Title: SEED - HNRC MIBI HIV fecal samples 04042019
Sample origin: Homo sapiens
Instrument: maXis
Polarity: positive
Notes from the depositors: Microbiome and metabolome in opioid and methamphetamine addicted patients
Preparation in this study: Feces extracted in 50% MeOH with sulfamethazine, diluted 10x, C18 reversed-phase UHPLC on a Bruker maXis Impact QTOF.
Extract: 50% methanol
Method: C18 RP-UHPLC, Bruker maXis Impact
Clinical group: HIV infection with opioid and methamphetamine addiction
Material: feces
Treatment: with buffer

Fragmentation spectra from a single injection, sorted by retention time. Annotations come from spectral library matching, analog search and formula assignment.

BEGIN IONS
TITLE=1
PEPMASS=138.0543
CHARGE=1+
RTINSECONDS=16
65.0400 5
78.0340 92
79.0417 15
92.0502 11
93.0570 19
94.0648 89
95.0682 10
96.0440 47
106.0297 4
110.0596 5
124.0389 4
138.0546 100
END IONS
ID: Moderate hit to Homarine, C[n+]1ccccc1C(=O)[O-]; C7H7NO2 as [M+H]+. The formula is firmer than the structure.

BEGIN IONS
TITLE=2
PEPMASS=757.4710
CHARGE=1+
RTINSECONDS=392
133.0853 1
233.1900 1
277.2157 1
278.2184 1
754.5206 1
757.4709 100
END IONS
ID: Ion C38H70NaO13+, likely [M+Na]+ of C38H70O13; structure open. This ion alone may not settle the call. (p = 0.92)

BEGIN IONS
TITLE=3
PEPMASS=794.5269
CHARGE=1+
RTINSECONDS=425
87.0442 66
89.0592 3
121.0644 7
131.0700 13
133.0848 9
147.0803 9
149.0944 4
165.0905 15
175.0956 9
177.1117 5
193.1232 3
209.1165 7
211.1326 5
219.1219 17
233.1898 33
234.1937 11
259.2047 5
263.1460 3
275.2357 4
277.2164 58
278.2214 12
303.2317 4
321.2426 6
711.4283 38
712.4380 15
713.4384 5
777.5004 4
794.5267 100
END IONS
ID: Fragment formulas: 277.2164 C18H29O2+, 233.1898 C16H25O+, 219.1219 C10H19O5+, 87.0442 C4H7O2+. Ion C40H76NO14+, likely [M+NH4]+ of C40H72O14; structure open. (p = 0.95).
Ranked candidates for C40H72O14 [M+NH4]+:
  CCCCCCCCc1ccc(OCCOCCOCCOCCOCCOCCOCCOCCOCCOCCOCCOCCOC(C)=O)cc1: 0.28
  CC(=O)OCCOCCOCCOCCOCCOCCOCCOCCOCCOCCOCCOCCOc1ccc(C(C)(C)CC(C)(C)C)cc1 (in silico): 0.08
  not listed: 0.64

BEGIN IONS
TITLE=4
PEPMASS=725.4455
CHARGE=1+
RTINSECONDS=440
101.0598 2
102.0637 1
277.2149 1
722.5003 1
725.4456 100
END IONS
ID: Ion C37H66NaO12+, likely [M+Na]+ of C37H66O12; structure open. This ion alone may not settle the call. (p = 0.92)

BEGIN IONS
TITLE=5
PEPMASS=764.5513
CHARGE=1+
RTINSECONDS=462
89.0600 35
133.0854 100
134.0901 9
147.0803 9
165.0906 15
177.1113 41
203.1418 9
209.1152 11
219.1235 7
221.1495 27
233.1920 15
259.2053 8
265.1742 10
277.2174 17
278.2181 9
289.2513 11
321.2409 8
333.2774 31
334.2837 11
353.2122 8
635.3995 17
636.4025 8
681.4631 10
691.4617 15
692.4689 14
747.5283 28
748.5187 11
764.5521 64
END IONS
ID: Fragments: 177.1113 C8H17O4+, 89.0600 C4H9O2+. Ion C40H78NO12+, likely [M+NH4]+ of C40H74O12; structure open. Class: Benzene and substituted derivatives. (p = 0.92)

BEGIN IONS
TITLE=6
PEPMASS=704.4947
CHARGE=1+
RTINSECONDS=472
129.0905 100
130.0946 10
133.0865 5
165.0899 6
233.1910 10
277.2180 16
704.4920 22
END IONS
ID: Main product ions: 165.0899 C10H13O2+, 129.0905 C7H13O2+. Ion C37H70NO11+, likely [M+NH4]+ of C37H66O11; structure open. (p = 0.92).
Ranked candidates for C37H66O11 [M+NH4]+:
  CCCCCCCCc1ccc(OCCOCCOCCOCCOCCOCCOCCOCCOCCOC(=O)CCCC)cc1 (in silico): 0.07
  CCCCCCCCc1ccc(OCCOCCOCCOCCOCCOCCOCCOCCOCCOC(=O)C(C)CC)cc1 (in silico): 0.04
  not listed: 0.89
